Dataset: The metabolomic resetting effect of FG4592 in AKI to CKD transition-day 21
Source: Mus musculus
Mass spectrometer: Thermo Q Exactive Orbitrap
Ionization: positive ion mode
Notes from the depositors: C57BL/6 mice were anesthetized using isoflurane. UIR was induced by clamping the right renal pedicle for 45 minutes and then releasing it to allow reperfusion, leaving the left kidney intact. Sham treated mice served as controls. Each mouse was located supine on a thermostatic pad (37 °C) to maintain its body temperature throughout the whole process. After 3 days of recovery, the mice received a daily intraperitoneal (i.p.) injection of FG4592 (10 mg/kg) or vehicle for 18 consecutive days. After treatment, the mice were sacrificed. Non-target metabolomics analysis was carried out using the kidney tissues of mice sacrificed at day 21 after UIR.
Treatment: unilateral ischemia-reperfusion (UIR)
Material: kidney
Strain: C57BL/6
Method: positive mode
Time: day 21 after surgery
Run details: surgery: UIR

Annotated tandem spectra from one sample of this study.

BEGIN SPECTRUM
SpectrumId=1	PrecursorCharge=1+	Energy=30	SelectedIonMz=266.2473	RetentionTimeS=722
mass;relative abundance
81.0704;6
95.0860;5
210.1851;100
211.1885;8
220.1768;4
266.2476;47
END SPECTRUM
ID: Composition C17H32NO+; not identified further. Estimated probability 0.95.
Peak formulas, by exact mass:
- m/z 81.0704 C6H9+
- m/z 95.0860 C7H11+
- m/z 210.1851 C13H24NO+ (loss of C4H8)
- m/z 266.2476 C17H32NO+ precursor

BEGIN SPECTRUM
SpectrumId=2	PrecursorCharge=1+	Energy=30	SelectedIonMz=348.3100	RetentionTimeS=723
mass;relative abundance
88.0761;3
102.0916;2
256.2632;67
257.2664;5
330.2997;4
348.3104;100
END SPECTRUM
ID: Composition C19H42NO4+; not identified further. Estimated probability 0.97.
Peak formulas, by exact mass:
- m/z 88.0761 C4H10NO+
- m/z 256.2632 C16H34NO+ (loss of C3H8O3)
- m/z 330.2997 C19H40NO3+ (loss of H2O)
- m/z 348.3104 C19H42NO4+ precursor

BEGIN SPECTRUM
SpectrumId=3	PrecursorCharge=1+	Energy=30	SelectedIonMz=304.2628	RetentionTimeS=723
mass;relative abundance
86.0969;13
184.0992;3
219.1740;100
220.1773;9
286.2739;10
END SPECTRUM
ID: C20H34NO+; most likely C20H33NO as [M+H]+. No structure assigned. Estimated probability 0.98.
Peak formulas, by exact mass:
- m/z 86.0969 C5H12N+
- m/z 219.1740 C15H23O+ (loss of C5H11N)
Possible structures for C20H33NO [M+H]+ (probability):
- 2,6-ditert-butyl-4-(piperidin-1-ylmethyl)phenol, CC(C)(C)c1cc(CN2CCCCC2)cc(C(C)(C)C)c1O 0.30
- 2,4-ditert-butyl-6-(piperidin-1-ylmethyl)phenol, CC(C)(C)c1cc(CN2CCCCC2)c(O)c(C(C)(C)C)c1 0.09
- CC(C)(C)CC(C)(C)c1ccc(O)c(CN2CCCCC2)c1 0.04
- not listed 0.57

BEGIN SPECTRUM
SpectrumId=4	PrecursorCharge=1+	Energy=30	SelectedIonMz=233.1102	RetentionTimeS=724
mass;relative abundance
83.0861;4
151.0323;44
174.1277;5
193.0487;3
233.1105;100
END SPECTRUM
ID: C13H17N2S+; most likely C13H16N2S as [M+H]+. No structure assigned. Estimated probability 0.98.
Peak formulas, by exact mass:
- m/z 83.0861 C6H11+
- m/z 151.0323 C7H7N2S+ (loss of C6H10)
- m/z 174.1277 C12H16N+ (loss of CHNS)
- m/z 233.1105 C13H17N2S+ precursor
Possible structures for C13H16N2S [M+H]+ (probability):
- N-Cyclohexyl-1,3-benzothiazol-2-amine, c1ccc2sc(NC3CCCCC3)nc2c1 0.30
- not listed 0.70

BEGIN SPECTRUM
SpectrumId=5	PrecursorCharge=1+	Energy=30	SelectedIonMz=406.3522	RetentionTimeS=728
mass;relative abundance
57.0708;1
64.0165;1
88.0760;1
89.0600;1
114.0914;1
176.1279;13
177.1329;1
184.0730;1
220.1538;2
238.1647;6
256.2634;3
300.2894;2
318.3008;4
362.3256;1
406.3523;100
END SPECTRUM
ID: Composition C22H48NO5+; not identified further. Class: Organonitrogen compounds. Estimated probability 0.99.
Peak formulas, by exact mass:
- m/z 57.0708 C4H9+
- m/z 88.0760 C4H10NO+
- m/z 114.0914 C6H12NO+
- m/z 176.1279 C8H18NO3+
- m/z 220.1538 C10H22NO4+
- m/z 238.1647 C10H24NO5+
- m/z 256.2634 C16H34NO+
- m/z 300.2894 C18H38NO2+
- m/z 318.3008 C18H40NO3+ (loss of C4H8O2)
- m/z 406.3523 C22H48NO5+ precursor

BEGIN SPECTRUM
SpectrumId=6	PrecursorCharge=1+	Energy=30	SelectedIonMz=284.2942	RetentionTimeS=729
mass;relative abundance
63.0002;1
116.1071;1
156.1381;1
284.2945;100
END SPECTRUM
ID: Composition C18H38NO+; not identified further. Estimated probability 0.98.
Peak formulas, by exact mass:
- m/z 116.1071 C6H14NO+
- m/z 156.1381 C9H18NO+
- m/z 284.2945 C18H38NO+ precursor

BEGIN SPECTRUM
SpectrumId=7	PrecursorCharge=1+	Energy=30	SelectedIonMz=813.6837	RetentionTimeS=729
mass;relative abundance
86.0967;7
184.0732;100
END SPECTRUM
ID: C47H94N2O6P+; most likely C47H93N2O6P as [M+H]+. No structure assigned. Estimated probability 0.97.
Peak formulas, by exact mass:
- m/z 86.0967 C5H12N+
- m/z 184.0732 C5H15NO4P+

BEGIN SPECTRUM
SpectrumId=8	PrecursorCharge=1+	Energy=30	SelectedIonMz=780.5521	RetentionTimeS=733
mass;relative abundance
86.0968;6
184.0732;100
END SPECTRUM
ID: Lipid: PC 36:5 (C44H78NO8P, [M+H]+).
Peak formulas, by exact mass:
- m/z 86.0968 C5H12N+
- m/z 184.0732 C5H15NO4P+

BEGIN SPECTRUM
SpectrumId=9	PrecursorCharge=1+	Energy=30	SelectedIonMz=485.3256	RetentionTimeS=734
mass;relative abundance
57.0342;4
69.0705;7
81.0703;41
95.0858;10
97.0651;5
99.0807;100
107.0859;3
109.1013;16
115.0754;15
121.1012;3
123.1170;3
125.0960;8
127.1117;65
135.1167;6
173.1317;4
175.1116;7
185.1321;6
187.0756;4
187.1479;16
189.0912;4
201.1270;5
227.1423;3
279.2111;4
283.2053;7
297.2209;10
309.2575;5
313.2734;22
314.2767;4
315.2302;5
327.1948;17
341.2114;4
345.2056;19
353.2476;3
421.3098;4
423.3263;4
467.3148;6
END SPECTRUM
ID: Composition C30H45O5+; not identified further. Estimated probability 1.00.
Peak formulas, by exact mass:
- m/z 69.0705 C5H9+
- m/z 81.0703 C6H9+
- m/z 95.0858 C7H11+
- m/z 97.0651 C6H9O+
- m/z 99.0807 C6H11O+
- m/z 109.1013 C8H13+
- m/z 115.0754 C6H11O2+
- m/z 125.0960 C8H13O+
- m/z 127.1117 C8H15O+
- m/z 135.1167 C10H15+
- m/z 175.1116 C12H15O+
- m/z 185.1321 C14H17+
- m/z 187.0756 C12H11O2+
- m/z 187.1479 C14H19+
- m/z 201.1270 C14H17O+
- m/z 283.2053 C20H27O+
- m/z 297.2209 C21H29O+
- m/z 309.2575 C23H33+
- m/z 313.2734 C19H37O3+
- m/z 341.2114 C22H29O3+
- m/z 345.2056 C21H29O4+
- m/z 421.3098 C29H41O2+ (loss of CH2O2 + H2O)
- m/z 467.3148 C30H43O4+ (loss of H2O)

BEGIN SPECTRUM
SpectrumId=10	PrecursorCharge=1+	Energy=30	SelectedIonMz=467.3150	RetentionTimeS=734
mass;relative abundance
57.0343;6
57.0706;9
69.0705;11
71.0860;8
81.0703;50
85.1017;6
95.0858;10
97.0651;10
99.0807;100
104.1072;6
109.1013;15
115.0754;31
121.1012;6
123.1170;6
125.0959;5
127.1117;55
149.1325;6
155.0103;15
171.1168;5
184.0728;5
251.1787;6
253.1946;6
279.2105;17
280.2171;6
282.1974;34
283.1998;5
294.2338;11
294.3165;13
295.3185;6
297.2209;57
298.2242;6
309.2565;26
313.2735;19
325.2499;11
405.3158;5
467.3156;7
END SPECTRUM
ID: Ion formula probably C30H43O4+. Estimated probability 0.59.
Peak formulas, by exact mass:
- m/z 57.0343 C3H5O+
- m/z 57.0706 C4H9+
- m/z 69.0705 C5H9+
- m/z 71.0860 C5H11+
- m/z 81.0703 C6H9+
- m/z 85.1017 C6H13+
- m/z 95.0858 C7H11+
- m/z 97.0651 C6H9O+
- m/z 99.0807 C6H11O+
- m/z 109.1013 C8H13+
- m/z 115.0754 C6H11O2+
- m/z 121.1012 C9H13+
- m/z 123.1170 C9H15+
- m/z 125.0959 C8H13O+
- m/z 127.1117 C8H15O+
- m/z 149.1325 C11H17+
- m/z 171.1168 C13H15+
- m/z 253.1946 C19H25+
- m/z 279.2105 C21H27+
- m/z 282.1974 C20H26O+•
- m/z 294.2338 C22H30+•
- m/z 297.2209 C21H29O+
- m/z 313.2735 C19H37O3+
- m/z 405.3158 C29H41O+ (loss of CH2O3)
- m/z 467.3156 C30H43O4+ precursor

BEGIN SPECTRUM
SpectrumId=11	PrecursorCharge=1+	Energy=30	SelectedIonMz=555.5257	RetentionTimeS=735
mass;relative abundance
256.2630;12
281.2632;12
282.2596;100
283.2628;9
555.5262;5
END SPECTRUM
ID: Unknown.

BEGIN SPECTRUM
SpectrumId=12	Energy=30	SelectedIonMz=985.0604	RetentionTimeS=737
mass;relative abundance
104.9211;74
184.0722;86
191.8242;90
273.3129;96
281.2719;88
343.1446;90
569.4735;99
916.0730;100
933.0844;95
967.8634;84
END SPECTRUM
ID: Unknown.

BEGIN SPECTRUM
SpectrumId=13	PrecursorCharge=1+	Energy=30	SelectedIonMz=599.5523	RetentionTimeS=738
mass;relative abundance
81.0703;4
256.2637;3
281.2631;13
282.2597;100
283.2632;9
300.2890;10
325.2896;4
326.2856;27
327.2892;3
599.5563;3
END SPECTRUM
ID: No confident match or formula.

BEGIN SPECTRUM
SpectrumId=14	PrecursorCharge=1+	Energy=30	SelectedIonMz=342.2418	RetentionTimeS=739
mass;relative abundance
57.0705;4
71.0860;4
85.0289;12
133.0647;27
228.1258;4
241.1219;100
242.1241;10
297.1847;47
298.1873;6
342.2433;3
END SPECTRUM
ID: The ion is best explained as C22H32NO2+.
Peak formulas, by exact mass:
- m/z 57.0705 C4H9+
- m/z 85.0289 C4H5O2+
- m/z 133.0647 C9H9O+
- m/z 241.1219 C16H17O2+
- m/z 297.1847 C20H25O2+ (loss of C2H7N)
- m/z 342.2433 C22H32NO2+ precursor

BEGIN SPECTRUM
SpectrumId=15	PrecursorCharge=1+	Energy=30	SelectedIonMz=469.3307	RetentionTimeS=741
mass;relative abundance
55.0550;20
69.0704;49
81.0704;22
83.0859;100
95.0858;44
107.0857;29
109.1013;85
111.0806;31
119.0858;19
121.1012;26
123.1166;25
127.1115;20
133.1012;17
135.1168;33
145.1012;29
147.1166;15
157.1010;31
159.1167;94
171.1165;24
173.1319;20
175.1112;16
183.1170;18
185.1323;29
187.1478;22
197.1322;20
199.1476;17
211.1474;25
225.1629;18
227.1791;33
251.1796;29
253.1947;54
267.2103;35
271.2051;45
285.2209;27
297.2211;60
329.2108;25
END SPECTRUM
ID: Composition C30H45O4+; not identified further. Estimated probability 0.99.
Peak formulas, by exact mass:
- m/z 55.0550 C4H7+
- m/z 69.0704 C5H9+
- m/z 81.0704 C6H9+
- m/z 83.0859 C6H11+
- m/z 95.0858 C7H11+
- m/z 107.0857 C8H11+
- m/z 109.1013 C8H13+
- m/z 111.0806 C7H11O+
- m/z 119.0858 C9H11+
- m/z 121.1012 C9H13+
- m/z 123.1166 C9H15+
- m/z 127.1115 C8H15O+
- m/z 133.1012 C10H13+
- m/z 135.1168 C10H15+
- m/z 145.1012 C11H13+
- m/z 147.1166 C11H15+
- m/z 157.1010 C12H13+
- m/z 159.1167 C12H15+
- m/z 171.1165 C13H15+
- m/z 173.1319 C13H17+
- m/z 175.1112 C12H15O+
- m/z 183.1170 C14H15+
- m/z 185.1323 C14H17+
- m/z 187.1478 C14H19+
- m/z 197.1322 C15H17+
- m/z 199.1476 C15H19+
- m/z 227.1791 C17H23+
- m/z 251.1796 C19H23+
- m/z 253.1947 C19H25+
- m/z 267.2103 C20H27+
- m/z 271.2051 C19H27O+
- m/z 285.2209 C20H29O+
- m/z 297.2211 C21H29O+
- m/z 329.2108 C21H29O3+

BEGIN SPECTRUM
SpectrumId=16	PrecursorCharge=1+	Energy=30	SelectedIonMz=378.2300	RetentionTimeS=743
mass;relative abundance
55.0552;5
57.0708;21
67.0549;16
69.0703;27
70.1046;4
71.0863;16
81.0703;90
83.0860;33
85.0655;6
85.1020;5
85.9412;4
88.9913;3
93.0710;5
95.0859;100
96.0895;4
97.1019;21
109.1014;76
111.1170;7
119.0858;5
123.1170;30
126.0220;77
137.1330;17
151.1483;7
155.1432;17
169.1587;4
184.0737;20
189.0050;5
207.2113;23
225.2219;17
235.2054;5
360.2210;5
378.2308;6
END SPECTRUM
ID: C18H36NO5S+; most likely C18H35NO5S as [M+H]+. No structure assigned. Class: Fatty Acyls. Estimated probability 0.90.
Peak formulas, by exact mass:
- m/z 55.0552 C4H7+
- m/z 57.0708 C4H9+
- m/z 67.0549 C5H7+
- m/z 69.0703 C5H9+
- m/z 71.0863 C5H11+
- m/z 81.0703 C6H9+
- m/z 83.0860 C6H11+
- m/z 85.0655 C5H9O+
- m/z 85.1020 C6H13+
- m/z 93.0710 C7H9+
- m/z 95.0859 C7H11+
- m/z 97.1019 C7H13+
- m/z 109.1014 C8H13+
- m/z 111.1170 C8H15+
- m/z 119.0858 C9H11+
- m/z 123.1170 C9H15+
- m/z 126.0220 C2H8NO3S+
- m/z 137.1330 C10H17+
- m/z 151.1483 C11H19+
- m/z 155.1432 C10H19O+
- m/z 169.1587 C11H21O+
- m/z 184.0737 C9H12O4+•
- m/z 207.2113 C15H27+
- m/z 225.2219 C15H29O+
- m/z 235.2054 C16H27O+
- m/z 360.2210 C18H34NO4S+ (loss of H2O)
- m/z 378.2308 C18H36NO5S+ precursor

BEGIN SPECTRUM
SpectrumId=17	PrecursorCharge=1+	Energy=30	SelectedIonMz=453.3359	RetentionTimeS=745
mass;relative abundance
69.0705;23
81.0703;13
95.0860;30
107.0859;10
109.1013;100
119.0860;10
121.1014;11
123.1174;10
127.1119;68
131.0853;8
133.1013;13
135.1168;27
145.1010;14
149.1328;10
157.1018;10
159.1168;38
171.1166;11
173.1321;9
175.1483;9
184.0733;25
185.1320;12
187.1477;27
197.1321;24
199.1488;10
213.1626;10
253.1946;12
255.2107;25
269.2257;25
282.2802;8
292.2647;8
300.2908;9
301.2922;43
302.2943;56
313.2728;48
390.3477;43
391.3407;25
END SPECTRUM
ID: Composition C30H45O3+; not identified further. Estimated probability 1.00.
Peak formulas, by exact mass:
- m/z 69.0705 C5H9+
- m/z 81.0703 C6H9+
- m/z 95.0860 C7H11+
- m/z 107.0859 C8H11+
- m/z 109.1013 C8H13+
- m/z 119.0860 C9H11+
- m/z 121.1014 C9H13+
- m/z 123.1174 C9H15+
- m/z 127.1119 C8H15O+
- m/z 131.0853 C10H11+
- m/z 133.1013 C10H13+
- m/z 135.1168 C10H15+
- m/z 145.1010 C11H13+
- m/z 149.1328 C11H17+
- m/z 157.1018 C12H13+
- m/z 159.1168 C12H15+
- m/z 171.1166 C13H15+
- m/z 173.1321 C13H17+
- m/z 175.1483 C13H19+
- m/z 185.1320 C14H17+
- m/z 187.1477 C14H19+
- m/z 197.1321 C15H17+
- m/z 199.1488 C15H19+
- m/z 253.1946 C19H25+
- m/z 255.2107 C19H27+

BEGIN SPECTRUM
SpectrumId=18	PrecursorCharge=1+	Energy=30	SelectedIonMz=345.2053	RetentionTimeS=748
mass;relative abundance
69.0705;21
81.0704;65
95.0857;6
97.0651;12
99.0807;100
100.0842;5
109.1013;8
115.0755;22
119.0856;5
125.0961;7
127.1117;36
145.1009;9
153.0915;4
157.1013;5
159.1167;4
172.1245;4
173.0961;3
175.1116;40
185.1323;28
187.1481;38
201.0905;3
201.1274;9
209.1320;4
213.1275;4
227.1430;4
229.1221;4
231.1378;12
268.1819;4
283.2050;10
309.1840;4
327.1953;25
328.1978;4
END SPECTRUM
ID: Composition C21H29O4+; not identified further. Estimated probability 0.99.
Peak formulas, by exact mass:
- m/z 69.0705 C5H9+
- m/z 81.0704 C6H9+
- m/z 95.0857 C7H11+
- m/z 97.0651 C6H9O+
- m/z 99.0807 C6H11O+
- m/z 109.1013 C8H13+
- m/z 115.0755 C6H11O2+
- m/z 119.0856 C9H11+
- m/z 125.0961 C8H13O+
- m/z 127.1117 C8H15O+
- m/z 145.1009 C11H13+
- m/z 153.0915 C9H13O2+
- m/z 157.1013 C12H13+
- m/z 175.1116 C12H15O+
- m/z 185.1323 C14H17+
- m/z 187.1481 C14H19+
- m/z 201.1274 C14H17O+
- m/z 227.1430 C16H19O+
- m/z 231.1378 C15H19O2+
- m/z 327.1953 C21H27O3+ (loss of H2O)
